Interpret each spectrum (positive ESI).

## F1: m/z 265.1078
# VERY STRONG, 60-100%
205.0872 [C12H13O3+ (C2H4O2 lost)]
# STRONG, 25-60%
173.0604 [C11H9O2+ (C3H8O3 lost)],190.0626,217.0858 [C13H13O3+ (CH4O2 lost)]
# MEDIUM, 5-25%
125.0963 [C8H13O+],145.0651 [C10H9O+],155.0608,171.0999,174.0621,175.0799,179.1041,191.0656,203.0712 [C12H11O3+ (C2H6O2 lost)],206.0899,209.1170 [C12H17O3+ (C2O2 lost)],218.0900,223.0980 [C12H15O4+ (C2H2O lost)],228.1307,235.0962 [C13H15O4+ (CH2O lost)],247.0978 [C14H15O4+ (H2O lost)],249.1472,265.1097 [C14H17O5+ precursor]
Best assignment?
Composition C14H17O5+; not identified further. Elutes at 3.1 min.

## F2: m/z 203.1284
# VERY STRONG, 60-100%
203.1287 [C10H19O4+ precursor]
# STRONG, 25-60%
185.1183 [C10H17O3+ (H2O lost)]
# MEDIUM, 5-25%
93.0700 [C7H9+],95.0862 [C7H11+],97.0660 [C6H9O+],97.1008 [C7H13+],98.1036,111.1189,121.1008 [C9H13+ (CH6O4 lost)],122.1017,139.1123 [C9H15O+ (CH2O2 + H2O lost)],149.0961 [C10H13O+ (3 H2O lost)],157.1215 [C9H17O2+ (CH2O2 lost)],186.1230
# WEAK, 0-5%
83.0519,128.0958,148.9930,167.1098,167.1456,178.8436,182.0833,182.8326
Which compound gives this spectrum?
Ion C10H19O4+, likely [M+H]+ of C10H18O4; structure open. Class: Fatty Acyls. Elutes at 3.6 min.
Ranked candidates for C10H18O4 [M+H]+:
- Sebacic acid, O=C(O)CCCCCCCCC(=O)O (0.48)
- other (0.52)

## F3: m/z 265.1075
# VERY STRONG, 60-100%
205.0865 [C12H13O3+ (C2H4O2 lost)]
# STRONG, 25-60%
145.0648 [C10H9O+],173.0601 [C11H9O2+ (C3H8O3 lost)],190.0632,206.0915,249.1485,265.1091 [C14H17O5+ precursor]
# MEDIUM, 5-25%
117.0703 [C9H9+],156.0577,175.1378,181.0812,191.0668,201.1639,209.1227,217.0862 [C13H13O3+ (CH4O2 lost)],218.0843,231.1454,235.0985 [C13H15O4+ (CH2O lost)],244.1021,247.0972 [C14H15O4+ (H2O lost)],255.1111,256.0997
Which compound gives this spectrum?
Composition C14H17O5+; not identified further. Elutes at 3.7 min.

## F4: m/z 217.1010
# VERY STRONG, 60-100%
200.0750 [C9H14NO2S+ (NH3 lost)]
# STRONG, 25-60%
91.0546 [C7H7+],155.0166
# MEDIUM, 5-25%
119.0581,156.0199,185.0814,201.0777,202.0704
# WEAK, 0-5%
95.0866,109.0703,109.0964,120.0642,133.0643,155.1936,157.0149,190.8546,194.0695,195.0491,207.1019
Best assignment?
Ion C9H17N2O2S+, likely [M+NH4]+ of C9H13NO2S; structure open. Class: Benzene and substituted derivatives. Elutes at 3.9 min.
Ranked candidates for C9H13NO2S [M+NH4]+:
- N1,N1,4-trimethylbenzene-1-sulfonamide, Cc1ccc(S(=O)(=O)N(C)C)cc1 (0.10)
- Ethyl tosylamide, CCNS(=O)(=O)c1ccc(C)cc1 (0.04)
- other (0.86)

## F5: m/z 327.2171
# VERY STRONG, 60-100%
291.1973 [C18H27O3+ (2 H2O lost)],309.2080 [C18H29O4+ (H2O lost)]
# STRONG, 25-60%
263.2018 [C17H27O2+ (CH2O2 + H2O lost)],273.1870 [C18H25O2+ (3 H2O lost)],292.1963,310.2082
# MEDIUM, 5-25%
99.0464,107.0836,121.1006 [C9H13+],137.0583 [C8H9O2+],147.1180 [C11H15+],153.0911 [C9H13O2+],167.1059 [C10H15O2+],175.1101,191.1063,193.1216 [C12H17O2+],233.1899 [C16H25O+ (C2H6O4 lost)],265.2175 [C17H29O2+ (CH2O3 lost)],285.1490,289.1750,290.1810,307.1903
Identity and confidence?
Ion formula probably C18H31O5+. Elutes at 4.9 min.

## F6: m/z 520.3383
# VERY STRONG, 60-100%
184.0732 [C5H15NO4P+],520.3399 [C26H51NO7P+ precursor]
# STRONG, 25-60%
104.1068 [C5H14NO+],163.0762 [C10H11O2+]
# MEDIUM, 5-25%
117.0897 [C6H13O2+],118.0962,149.0592 [C9H9O2+],166.0624 [C5H13NO3P+],221.1120,249.1128 [C14H17O4+],251.1284 [C14H19O4+],258.1088 [C8H21NO6P+],265.1078,290.2156,337.2763,355.2107,369.1314,502.3325 [C26H49NO6P+ (H2O lost)],503.3234,517.3082,518.3143
# WEAK, 0-5%
269.2778
Annotation?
Level 3: LPC 18:2 | C26H50NO7P | [M+H]+. Elutes at 5.8 min.

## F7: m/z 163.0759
# VERY STRONG, 60-100%
163.0770 [C10H11O2+ precursor]
# MEDIUM, 5-25%
105.0341 [C7H5O+ (C3H6O lost)],117.0679,159.1090
# WEAK, 0-5%
76.9189,116.0719
Which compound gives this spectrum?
Composition C10H11O2+; not identified further. Possibly formed in the source. Elutes at 5.9 min.

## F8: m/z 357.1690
# VERY STRONG, 60-100%
163.0749 [C10H11O2+],177.0917 [C11H13O2+]
# MEDIUM, 5-25%
91.0549 [C7H7+],104.9824 [C2HO5+],105.0351 [C7H5O+],119.0497 [C8H7O+],121.1011 [C9H13+],161.1392,164.0803,173.1096,178.0977,201.1551,242.2229,301.1461 [C18H21O4+ (C3H4O lost)],321.1730,326.7123,329.7272,339.1622 [C21H23O4+ (H2O lost)],343.7029,355.2320,355.2835,355.3555
What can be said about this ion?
Ion formula probably C21H25O5+. Elutes at 6.5 min.

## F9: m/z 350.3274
# VERY STRONG, 60-100%
151.0972 [C6H15O4+],333.3006 [C19H41O4+ (NH3 lost)]
# STRONG, 25-60%
89.0591
# MEDIUM, 5-25%
85.1011 [C6H13+],99.1176 [C7H15+],113.0567,131.0857,133.0876,152.1017,161.0639,163.0329,181.1242,233.1965,257.1892,262.7703,270.2254,289.2737 [C17H37O3+ (C2H7NO lost)],303.2625,309.2854,319.1887,334.3030,335.2954
Best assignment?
Ion C19H44NO4+, likely [M+NH4]+ of C19H40O4; structure open. Class: Organooxygen compounds. Elutes at 7.1 min.
Ranked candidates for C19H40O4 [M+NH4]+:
- 2-[2-(2-tridecoxyethoxy)ethoxy]ethanol, CCCCCCCCCCCCCOCCOCCOCCO (0.50)
- 2-[2-[2-(11-methyldodecoxy)ethoxy]ethoxy]ethanol, CC(C)CCCCCCCCCCOCCOCCOCCO (0.08)
- other (0.42)

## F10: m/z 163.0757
# VERY STRONG, 60-100%
105.0340 [C7H5O+ (C3H6O lost)],163.0765 [C10H11O2+ precursor]
# STRONG, 25-60%
122.0549
# MEDIUM, 5-25%
106.0343,131.0492 [C9H7O+ (CH4O lost)],140.0383
Which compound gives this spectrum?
Composition C10H11O2+; not identified further. Possibly formed in the source. Elutes at 7.6 min.

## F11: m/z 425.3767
# VERY STRONG, 60-100%
425.3772 [C30H49O+ precursor]
# STRONG, 25-60%
163.1477 [C12H19+],205.1948 [C15H25+]
# MEDIUM, 5-25%
95.0844 [C7H11+],107.0872,109.1003 [C8H13+],121.0998 [C9H13+],123.1176 [C9H15+],133.0988,135.1179 [C10H15+],137.1335 [C10H17+],177.1629 [C13H21+],189.1625 [C14H21+],207.1705,217.1974 [C16H25+],219.1787,219.2076,229.1964 [C17H25+],245.2228,257.2335,261.2211 [C18H29O+],407.3654 [C30H47+ (H2O lost)]
Identity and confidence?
Composition C30H49O+; not identified further. Elutes at 8.4 min.
Ranked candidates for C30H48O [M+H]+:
- Urs-12-en-3-one, CC1CCC2(C)CCC3(C)C(=CCC4C5(C)CCC(=O)C(C)(C)C5CCC43C)C2C1C (0.07)
- Olean-12-en-3-one, CC1(C)CCC2(C)CCC3(C)C(=CCC4C5(C)CCC(=O)C(C)(C)C5CCC43C)C2C1 (0.05)
- other (0.88)

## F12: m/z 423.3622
# VERY STRONG, 60-100%
327.2703 [C23H35O+ (C7H12 lost)],423.3611 [C30H47O+ precursor]
# STRONG, 25-60%
175.1474 [C13H19+],219.1746 [C15H23O+]
# MEDIUM, 5-25%
95.0853 [C7H11+],107.0835,109.1013 [C8H13+],121.1013 [C9H13+],133.0998 [C10H13+],147.1200,151.1450,159.1174 [C12H15+],177.1638 [C13H21+],189.1648 [C14H21+],193.1565,201.1643 [C15H21+],205.1580 [C14H21O+],205.1929,217.1951 [C16H25+],231.2135,328.2702,339.2659 [C24H35O+ (C6H12 lost)]
Identity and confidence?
Composition C30H47O+; not identified further. Elutes at 8.6 min.

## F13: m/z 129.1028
# VERY STRONG, 60-100%
129.1030 [C6H13N2O+ precursor]
# MEDIUM, 5-25%
85.0890,87.0542 [C3H7N2O+ (C3H6 lost)],112.0781,118.9647
# WEAK, 0-5%
98.9940,116.9587
Which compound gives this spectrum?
Ion C6H13N2O+, likely [M+H]+ of C6H12N2O; structure open. Elutes at 9.8 min.
Ranked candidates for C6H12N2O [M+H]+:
- 4-Piperidinecarboxamide, NC(=O)C1CCNCC1 (0.45)
- piperidine-1-carboxamide, NC(=O)N1CCCCC1 (0.04)
- other (0.51)

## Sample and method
Organism: Homo sapiens
Mass spectrometer: maXis (Bruker Daltonics maXis series)
Preparation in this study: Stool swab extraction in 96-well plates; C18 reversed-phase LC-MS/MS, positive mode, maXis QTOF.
Run details: material: human stool
Study: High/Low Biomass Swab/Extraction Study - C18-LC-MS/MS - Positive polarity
